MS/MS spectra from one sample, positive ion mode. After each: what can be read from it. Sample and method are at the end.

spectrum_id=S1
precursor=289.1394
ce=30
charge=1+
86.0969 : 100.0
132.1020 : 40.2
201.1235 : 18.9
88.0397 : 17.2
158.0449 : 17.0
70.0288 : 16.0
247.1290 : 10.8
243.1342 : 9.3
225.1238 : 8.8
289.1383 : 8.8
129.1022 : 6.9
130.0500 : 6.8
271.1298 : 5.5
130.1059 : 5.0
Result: C12H21N2O6+; most likely C12H20N2O6 as [M+H]+. No structure assigned. Likely class: Carboxylic acids and derivatives. RT 400 s.
Fragment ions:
  70.0288: C3H4NO+
  86.0969: C5H12N+
  88.0397: C3H6NO2+
  129.1022: C6H13N2O+ (loss of C6H8O5)
  130.0500: C5H8NO3+ (loss of C7H13NO3)
  132.1020: C6H14NO2+ (loss of C6H7NO4)
  158.0449: C6H8NO4+ (loss of C6H13NO2)
  201.1235: C9H17N2O3+ (loss of C3H4O3)
  225.1238: C11H17N2O3+ (loss of CH2O2 + H2O)
  243.1342: C11H19N2O4+ (loss of CH2O2)
  247.1290: C10H19N2O5+ (loss of C2H2O)
  271.1298: C12H19N2O5+ (loss of H2O)
  289.1383: C12H21N2O6+ precursor

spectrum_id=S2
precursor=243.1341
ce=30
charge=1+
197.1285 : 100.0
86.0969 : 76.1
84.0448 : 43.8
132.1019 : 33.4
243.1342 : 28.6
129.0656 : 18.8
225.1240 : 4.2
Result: Composition C11H19N2O4+; not identified further. Likely class: Carboxylic acids and derivatives. RT 396 s.
Fragment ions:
  84.0448: C4H6NO+ (loss of C7H13NO3)
  86.0969: C5H12N+ (loss of C6H7NO4)
  129.0656: C5H9N2O2+ (loss of C6H10O2)
  132.1019: C6H14NO2+ (loss of C5H5NO2)
  197.1285: C10H17N2O2+ (loss of CH2O2)
  225.1240: C11H17N2O3+ (loss of H2O)
  243.1342: C11H19N2O4+ precursor

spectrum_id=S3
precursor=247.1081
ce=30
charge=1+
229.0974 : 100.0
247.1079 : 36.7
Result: C13H15N2O3+; most likely C13H14N2O3 as [M+H]+. No structure assigned. RT 407 s.
Fragment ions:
  229.0974: C13H13N2O2+ (loss of H2O)
  247.1079: C13H15N2O3+ precursor

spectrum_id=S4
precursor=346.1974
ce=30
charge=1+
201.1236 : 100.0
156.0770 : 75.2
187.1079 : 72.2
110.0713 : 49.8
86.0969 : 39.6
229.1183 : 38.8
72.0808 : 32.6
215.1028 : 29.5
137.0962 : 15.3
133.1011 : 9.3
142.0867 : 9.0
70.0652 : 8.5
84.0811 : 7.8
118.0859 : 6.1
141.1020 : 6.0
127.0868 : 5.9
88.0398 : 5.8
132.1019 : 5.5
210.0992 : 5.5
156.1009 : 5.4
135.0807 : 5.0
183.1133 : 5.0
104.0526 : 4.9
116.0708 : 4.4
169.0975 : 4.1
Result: C15H28N3O6+; most likely C15H27N3O6 as [M+H]+. No structure assigned. RT 412 s.
Fragment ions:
  70.0652: C4H8N+
  72.0808: C4H10N+
  84.0811: C5H10N+
  86.0969: C5H12N+
  88.0398: C3H6NO2+
  110.0713: C5H8N3+
  116.0708: C5H10NO2+
  118.0859: C5H12NO2+
  127.0868: C6H11N2O+
  132.1019: C6H14NO2+
  133.1011: C10H13+
  135.0807: C9H11O+
  137.0962: C9H13O+
  141.1020: C7H13N2O+
  142.0867: C7H12NO2+
  156.0770: C6H10N3O2+ (loss of C9H18O4)
  169.0975: C8H13N2O2+ (loss of C7H15NO4)
  183.1133: C9H15N2O2+ (loss of C6H13NO4)
  187.1079: C8H15N2O3+ (loss of C7H13NO3)
  201.1236: C9H17N2O3+ (loss of C6H11NO3)
  215.1028: C9H15N2O4+ (loss of C6H13NO2)
  229.1183: C10H17N2O4+ (loss of C5H11NO2)

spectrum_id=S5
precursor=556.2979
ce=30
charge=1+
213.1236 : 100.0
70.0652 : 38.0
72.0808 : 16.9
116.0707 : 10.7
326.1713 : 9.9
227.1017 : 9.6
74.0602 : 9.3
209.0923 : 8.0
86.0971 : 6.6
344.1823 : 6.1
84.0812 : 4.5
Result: C25H42N5O9+; most likely C25H41N5O9 as [M+H]+. No structure assigned. Likely class: Polypeptides. RT 403 s.
Fragment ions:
  70.0652: C4H8N+
  72.0808: C4H10N+
  74.0602: C3H8NO+
  84.0812: C5H10N+
  86.0971: C5H12N+
  116.0707: C5H10NO2+
  209.0923: C10H13N2O3+
  213.1236: C10H17N2O3+
  326.1713: C15H24N3O5+
  344.1823: C15H26N3O6+
Chance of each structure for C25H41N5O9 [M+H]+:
  0.20 CC(=O)NC(C(=O)NC(C(=O)NC(C(=O)N1CCCC1C(=O)N1CCCC1C(=O)O)C(C)C)C(C)O)C(C)O (in silico)
  0.80 other

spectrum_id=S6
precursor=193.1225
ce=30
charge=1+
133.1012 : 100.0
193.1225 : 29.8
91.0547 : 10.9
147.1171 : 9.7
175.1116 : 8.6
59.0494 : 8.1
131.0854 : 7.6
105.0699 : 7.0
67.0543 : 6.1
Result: Composition C12H17O2+; not identified further. RT 396 s.
Fragment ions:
  59.0494: C3H7O+ (loss of C9H10O)
  67.0543: C5H7+ (loss of C7H10O2)
  91.0547: C7H7+ (loss of C5H10O2)
  105.0699: C8H9+ (loss of C4H8O2)
  131.0854: C10H11+ (loss of C2H6O2)
  133.1012: C10H13+ (loss of C2H4O2)
  147.1171: C11H15+ (loss of CH2O2)
  175.1116: C12H15O+ (loss of H2O)
  193.1225: C12H17O2+ precursor

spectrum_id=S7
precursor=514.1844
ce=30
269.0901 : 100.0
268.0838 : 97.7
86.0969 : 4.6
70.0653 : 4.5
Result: Unknown. RT 404 s.

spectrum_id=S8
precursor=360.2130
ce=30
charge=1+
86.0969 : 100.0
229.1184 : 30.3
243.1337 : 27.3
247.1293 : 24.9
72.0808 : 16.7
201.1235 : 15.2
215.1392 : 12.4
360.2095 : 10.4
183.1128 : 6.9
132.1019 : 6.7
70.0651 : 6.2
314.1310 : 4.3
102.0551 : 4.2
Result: Level 3: related to the [M+H]+ ion of Leu-Glu, CC(C)CC(N)C(=O)NC(CCC(=O)O)C(=O)O, with +C5H9NO (+99.0684 Da). Formula C16H29N3O6, [M+H]+. The link is tentative. RT 408 s.
Fragment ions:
  70.0651: C4H8N+
  72.0808: C4H10N+
  86.0969: C5H12N+
  102.0551: C4H8NO2+
  183.1128: C9H15N2O2+ (loss of C7H15NO4)
  201.1235: C9H17N2O3+ (loss of C7H13NO3)
  215.1392: C10H19N2O3+ (loss of C6H11NO3)
  229.1184: C10H17N2O4+ (loss of C6H13NO2)
  243.1337: C11H19N2O4+ (loss of C5H11NO2)
  247.1293: C10H19N2O5+ (loss of C6H11NO)
  360.2095: C16H30N3O6+ precursor

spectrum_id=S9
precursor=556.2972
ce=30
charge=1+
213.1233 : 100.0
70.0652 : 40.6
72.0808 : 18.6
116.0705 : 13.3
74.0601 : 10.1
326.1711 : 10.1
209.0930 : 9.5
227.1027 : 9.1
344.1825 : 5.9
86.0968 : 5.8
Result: C25H42N5O9+; most likely C25H41N5O9 as [M+H]+. No structure assigned. Likely class: Polypeptides. RT 396 s.
Fragment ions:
  70.0652: C4H8N+
  72.0808: C4H10N+
  74.0601: C3H8NO+
  86.0968: C5H12N+
  116.0705: C5H10NO2+
  209.0930: C10H13N2O3+
  213.1233: C10H17N2O3+
  227.1027: C10H15N2O4+
  326.1711: C15H24N3O5+
  344.1825: C15H26N3O6+
Chance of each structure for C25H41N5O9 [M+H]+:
  0.20 CC(=O)NC(C(=O)NC(C(=O)NC(C(=O)N1CCCC1C(=O)N1CCCC1C(=O)O)C(C)C)C(C)O)C(C)O (in silico)
  0.80 other

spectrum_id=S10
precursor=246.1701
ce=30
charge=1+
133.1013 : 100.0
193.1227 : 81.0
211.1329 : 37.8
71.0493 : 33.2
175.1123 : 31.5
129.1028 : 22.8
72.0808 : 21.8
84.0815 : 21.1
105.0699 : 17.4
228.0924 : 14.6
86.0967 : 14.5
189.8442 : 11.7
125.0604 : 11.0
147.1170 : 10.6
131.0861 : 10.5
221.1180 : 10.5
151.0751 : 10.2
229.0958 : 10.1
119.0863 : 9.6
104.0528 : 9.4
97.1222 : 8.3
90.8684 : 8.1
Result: Composition C12H24NO4+; not identified further. RT 413 s.
Fragment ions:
  71.0493: C4H7O+ (loss of C8H17NO3)
  105.0699: C8H9+ (loss of C4H15NO4)
  119.0863: C9H11+ (loss of C3H13NO4)
  125.0604: C7H9O2+ (loss of C5H15NO2)
  131.0861: C10H11+ (loss of C2H13NO4)
  133.1013: C10H13+ (loss of C2H11NO4)
  147.1170: C11H15+ (loss of CH9NO4)
  151.0751: C9H11O2+ (loss of C3H13NO2)
  175.1123: C12H15O+ (loss of H9NO3)
  193.1227: C12H17O2+ (loss of 2 H2O + NH3)
  211.1329: C12H19O3+ (loss of H2O + NH3)

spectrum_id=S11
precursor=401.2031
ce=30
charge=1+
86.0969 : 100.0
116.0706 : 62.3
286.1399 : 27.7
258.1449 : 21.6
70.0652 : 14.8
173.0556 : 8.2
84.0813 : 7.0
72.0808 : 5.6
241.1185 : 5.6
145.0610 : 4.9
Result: C17H29N4O7+; most likely C17H28N4O7 as [M+H]+. No structure assigned. RT 394 s.
Fragment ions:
  70.0652: C4H8N+
  72.0808: C4H10N+
  84.0813: C5H10N+
  86.0969: C5H12N+
  116.0706: C5H10NO2+
  145.0610: C5H9N2O3+
  173.0556: C6H9N2O4+
  241.1185: C11H17N2O4+ (loss of C6H12N2O3)
  258.1449: C11H20N3O4+ (loss of C6H9NO3)
  286.1399: C12H20N3O5+ (loss of C5H9NO2)

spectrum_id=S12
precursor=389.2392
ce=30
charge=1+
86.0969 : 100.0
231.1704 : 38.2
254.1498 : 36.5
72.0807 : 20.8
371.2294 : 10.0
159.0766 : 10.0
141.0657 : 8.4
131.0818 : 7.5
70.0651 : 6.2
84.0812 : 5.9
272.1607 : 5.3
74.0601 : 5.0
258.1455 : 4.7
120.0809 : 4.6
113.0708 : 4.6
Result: C17H33N4O6+; most likely C17H32N4O6 as [M+H]+. No structure assigned. Likely class: Polypeptides. RT 400 s.
Fragment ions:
  70.0651: C4H8N+
  72.0807: C4H10N+
  74.0601: C3H8NO+
  84.0812: C5H10N+
  86.0969: C5H12N+
  113.0708: C5H9N2O+
  120.0809: C8H10N+
  131.0818: C5H11N2O2+
  141.0657: C6H9N2O2+
  159.0766: C6H11N2O3+
  231.1704: C11H23N2O3+ (loss of C6H10N2O3)
  254.1498: C12H20N3O3+ (loss of C5H13NO3)
  258.1455: C11H20N3O4+ (loss of C6H13NO2)
  272.1607: C12H22N3O4+ (loss of C5H11NO2)
  371.2294: C17H31N4O5+ (loss of H2O)
Chance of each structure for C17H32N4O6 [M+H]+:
  0.16 CC(C)CC(NC(=O)C(NC(=O)CN)C(C)O)C(=O)NC(C(=O)O)C(C)C (in silico)
  0.84 other

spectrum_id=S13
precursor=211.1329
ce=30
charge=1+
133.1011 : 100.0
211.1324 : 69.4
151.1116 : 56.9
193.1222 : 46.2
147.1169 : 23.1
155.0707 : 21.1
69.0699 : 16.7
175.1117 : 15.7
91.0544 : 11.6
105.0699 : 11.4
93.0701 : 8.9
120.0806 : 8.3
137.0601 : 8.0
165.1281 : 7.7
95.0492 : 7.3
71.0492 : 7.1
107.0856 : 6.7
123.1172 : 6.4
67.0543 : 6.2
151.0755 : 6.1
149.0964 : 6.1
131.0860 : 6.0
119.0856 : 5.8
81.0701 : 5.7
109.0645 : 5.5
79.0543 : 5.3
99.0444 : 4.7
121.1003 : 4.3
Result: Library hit: Jasmonic acid; C12H18O3; [M+H]+; C1(=O)CCC(CC(=O)O)C1CC=CCC. RT 398 s.
Fragment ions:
  67.0543: C5H7+ (loss of C7H12O3)
  69.0699: C5H9+ from *CC=CCC
  71.0492: C4H7O+ (loss of C8H12O2)
  79.0543: C6H7+ (loss of C6H12O3)
  81.0701: C6H9+ (loss of C6H10O3)
  91.0544: C7H7+ (loss of C5H12O3)
  93.0701: C7H9+ (loss of C5H10O3)
  95.0492: C6H7O+ (loss of C6H12O2)
  105.0699: C8H9+ (loss of C4H10O3)
  107.0856: C8H11+ (loss of C4H8O3)
  109.0645: C7H9O+ (loss of C5H10O2)
  119.0856: C9H11+ (loss of C3H8O3)
  121.1003: C9H13+ (loss of C3H6O3)
  123.1172: C9H15+ (loss of C3H4O3)
  131.0860: C10H11+ (loss of C2H8O3)
  133.1011: C10H13+ (loss of C2H6O3)
  137.0601: C8H9O2+ (loss of C4H10O)
  147.1169: C11H15+ (loss of CH2O2 + H2O)
  149.0964: C10H13O+ (loss of C2H6O2)
  151.0755: C9H11O2+ (loss of C3H8O)
  151.1116: C10H15O+ from *C1CCC(=O)C1CC=CCC
  155.0707: C8H11O3+ from *CC1C(=O)CCC1CC(=O)O
  165.1281: C11H17O+ (loss of CH2O2)
  175.1117: C12H15O+ (loss of 2 H2O)
  193.1222: C12H17O2+ (loss of H2O)
  211.1324: C12H19O3+ precursor

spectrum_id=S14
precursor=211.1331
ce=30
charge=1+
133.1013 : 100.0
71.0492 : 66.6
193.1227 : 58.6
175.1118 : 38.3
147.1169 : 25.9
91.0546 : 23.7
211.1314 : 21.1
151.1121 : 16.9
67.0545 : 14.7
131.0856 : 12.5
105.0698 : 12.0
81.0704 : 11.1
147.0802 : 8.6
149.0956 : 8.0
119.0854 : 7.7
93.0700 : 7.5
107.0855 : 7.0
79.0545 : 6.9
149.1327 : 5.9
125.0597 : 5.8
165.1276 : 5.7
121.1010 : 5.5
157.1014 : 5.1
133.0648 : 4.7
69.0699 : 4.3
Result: Composition C12H19O3+; not identified further. RT 411 s.
Fragment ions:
  67.0545: C5H7+ (loss of C7H12O3)
  69.0699: C5H9+ (loss of C7H10O3)
  71.0492: C4H7O+ (loss of C8H12O2)
  79.0545: C6H7+ (loss of C6H12O3)
  81.0704: C6H9+ (loss of C6H10O3)
  91.0546: C7H7+ (loss of C5H12O3)
  93.0700: C7H9+ (loss of C5H10O3)
  105.0698: C8H9+ (loss of C4H10O3)
  107.0855: C8H11+ (loss of C4H8O3)
  119.0854: C9H11+ (loss of C3H8O3)
  121.1010: C9H13+ (loss of C3H6O3)
  125.0597: C7H9O2+ (loss of C5H10O)
  131.0856: C10H11+ (loss of C2H8O3)
  133.0648: C9H9O+ (loss of C3H10O2)
  133.1013: C10H13+ (loss of C2H6O3)
  147.0802: C10H11O+ (loss of C2H8O2)
  147.1169: C11H15+ (loss of CH2O2 + H2O)
  149.0956: C10H13O+ (loss of C2H6O2)
  149.1327: C11H17+ (loss of CH2O3)
  151.1121: C10H15O+ (loss of C2H4O2)
  157.1014: C12H13+ (loss of 3 H2O)
  165.1276: C11H17O+ (loss of CH2O2)
  175.1118: C12H15O+ (loss of 2 H2O)
  193.1227: C12H17O2+ (loss of H2O)
  211.1314: C12H19O3+ precursor

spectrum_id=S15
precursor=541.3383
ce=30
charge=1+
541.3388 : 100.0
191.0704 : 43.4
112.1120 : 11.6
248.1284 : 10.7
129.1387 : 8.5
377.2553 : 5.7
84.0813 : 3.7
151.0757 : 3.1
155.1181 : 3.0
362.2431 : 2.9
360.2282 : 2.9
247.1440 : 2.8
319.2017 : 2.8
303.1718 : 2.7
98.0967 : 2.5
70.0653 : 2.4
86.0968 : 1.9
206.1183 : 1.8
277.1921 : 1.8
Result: C30H45N4O5+; most likely C30H44N4O5 as [M+H]+. No structure assigned. RT 404 s.
Fragment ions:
  70.0653: C4H8N+
  84.0813: C5H10N+
  86.0968: C5H12N+
  98.0967: C6H12N+
  112.1120: C7H14N+
  129.1387: C7H17N2+
  151.0757: C9H11O2+
  155.1181: C8H15N2O+
  191.0704: C11H11O3+
  206.1183: C12H16NO2+
  247.1440: C14H19N2O2+
  248.1284: C14H18NO3+
  277.1921: C16H25N2O2+
  319.2017: C18H27N2O3+
  360.2282: C20H30N3O3+ (loss of C10H15NO2)
  362.2431: C20H32N3O3+ (loss of C10H13NO2)
  377.2553: C20H33N4O3+ (loss of C10H12O2)
  541.3388: C30H45N4O5+ precursor

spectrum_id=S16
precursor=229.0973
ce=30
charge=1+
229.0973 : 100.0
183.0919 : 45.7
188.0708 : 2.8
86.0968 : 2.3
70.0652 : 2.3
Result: Tentative composition C13H13N2O2+. RT 398 s.
Fragment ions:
  70.0652: C4H8N+ (loss of C9H5NO2)
  183.0919: C12H11N2+ (loss of CH2O2)
  188.0708: C11H10NO2+ (loss of C2H3N)
  229.0973: C13H13N2O2+ precursor
Chance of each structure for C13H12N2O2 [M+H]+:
  0.32 CC1=NC(C(=O)O)Cc2c1[nH]c1ccccc21
  0.68 other

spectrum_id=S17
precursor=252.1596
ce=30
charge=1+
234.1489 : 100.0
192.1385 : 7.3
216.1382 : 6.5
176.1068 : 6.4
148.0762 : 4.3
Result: C14H22NO3+; most likely C14H21NO3 as [M+H]+. No structure assigned. RT 408 s.
Fragment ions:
  148.0762: C9H10NO+ (loss of C5H12O2)
  176.1068: C11H14NO+ (loss of C3H8O2)
  192.1385: C12H18NO+ (loss of C2H4O2)
  216.1382: C14H18NO+ (loss of 2 H2O)
  234.1489: C14H20NO2+ (loss of H2O)

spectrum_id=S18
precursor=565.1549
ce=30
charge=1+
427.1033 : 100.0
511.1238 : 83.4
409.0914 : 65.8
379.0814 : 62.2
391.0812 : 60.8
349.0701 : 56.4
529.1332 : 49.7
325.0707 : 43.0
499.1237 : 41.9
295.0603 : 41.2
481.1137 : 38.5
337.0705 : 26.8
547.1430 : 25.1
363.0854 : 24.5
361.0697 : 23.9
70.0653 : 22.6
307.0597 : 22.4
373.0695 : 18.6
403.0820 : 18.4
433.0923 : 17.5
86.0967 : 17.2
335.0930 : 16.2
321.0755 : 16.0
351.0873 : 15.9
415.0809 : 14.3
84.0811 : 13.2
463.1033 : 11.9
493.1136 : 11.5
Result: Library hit: Isoschaftoside; C26H28O14; [M+H]+; O=c1cc(-c2ccc(O)cc2)oc2c(C3OC(CO)C(O)C(O)C3O)c(O)c(C3OCC(O)C(O)C3O)c(O)c12. The spectrum does not separate it from Schaftoside (O=c1cc(-c2ccc(O)cc2)oc2c(C3OCC(O)C(O)C3O)c(O)c(C3OC(CO)C(O)C(O)C3O)c(O)c12). Belongs to Phenylpropanoids and polyketides > Flavonoids. RT 397 s.
Fragment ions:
  295.0603: C17H11O5+
  307.0597: C18H11O5+
  321.0755: C19H13O5+
  325.0707: C18H13O6+
  337.0705: C19H13O6+
  351.0873: C20H15O6+
  403.0820: C23H15O7+ (loss of C3H14O7)
  427.1033: C22H19O9+ (loss of C4H10O5)
  433.0923: C24H17O8+ (loss of C2H12O6)
  463.1033: C25H19O9+ (loss of CH10O5)
  481.1137: C25H21O10+ (loss of CH8O4)
  493.1136: C26H21O10+ (loss of H8O4)
  499.1237: C25H23O11+ (loss of CH6O3)
  511.1238: C26H23O11+ (loss of 3 H2O)
  529.1332: C26H25O12+ (loss of 2 H2O)

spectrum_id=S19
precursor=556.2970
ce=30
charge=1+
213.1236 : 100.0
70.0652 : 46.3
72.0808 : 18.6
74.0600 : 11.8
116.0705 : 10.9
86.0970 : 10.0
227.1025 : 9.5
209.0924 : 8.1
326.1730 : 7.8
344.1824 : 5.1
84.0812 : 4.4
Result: C25H42N5O9+; most likely C25H41N5O9 as [M+H]+. No structure assigned. Likely class: Polypeptides. RT 408 s.
Fragment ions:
  70.0652: C4H8N+
  72.0808: C4H10N+
  74.0600: C3H8NO+
  84.0812: C5H10N+
  86.0970: C5H12N+
  116.0705: C5H10NO2+
  209.0924: C10H13N2O3+
  213.1236: C10H17N2O3+
  227.1025: C10H15N2O4+
  344.1824: C15H26N3O6+
Chance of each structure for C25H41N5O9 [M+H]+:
  0.20 CC(=O)NC(C(=O)NC(C(=O)NC(C(=O)N1CCCC1C(=O)N1CCCC1C(=O)O)C(C)C)C(C)O)C(C)O (in silico)
  0.80 other

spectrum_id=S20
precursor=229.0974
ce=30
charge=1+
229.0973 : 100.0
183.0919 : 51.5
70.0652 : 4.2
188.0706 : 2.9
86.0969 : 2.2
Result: Tentative composition C13H13N2O2+. RT 394 s.
Fragment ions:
  70.0652: C4H8N+ (loss of C9H5NO2)
  183.0919: C12H11N2+ (loss of CH2O2)
  188.0706: C11H10NO2+ (loss of C2H3N)
  229.0973: C13H13N2O2+ precursor
Chance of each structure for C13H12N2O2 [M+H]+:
  0.32 CC1=NC(C(=O)O)Cc2c1[nH]c1ccccc21
  0.68 other

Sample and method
Instrument: Thermo Q Exactive Orbitrap
This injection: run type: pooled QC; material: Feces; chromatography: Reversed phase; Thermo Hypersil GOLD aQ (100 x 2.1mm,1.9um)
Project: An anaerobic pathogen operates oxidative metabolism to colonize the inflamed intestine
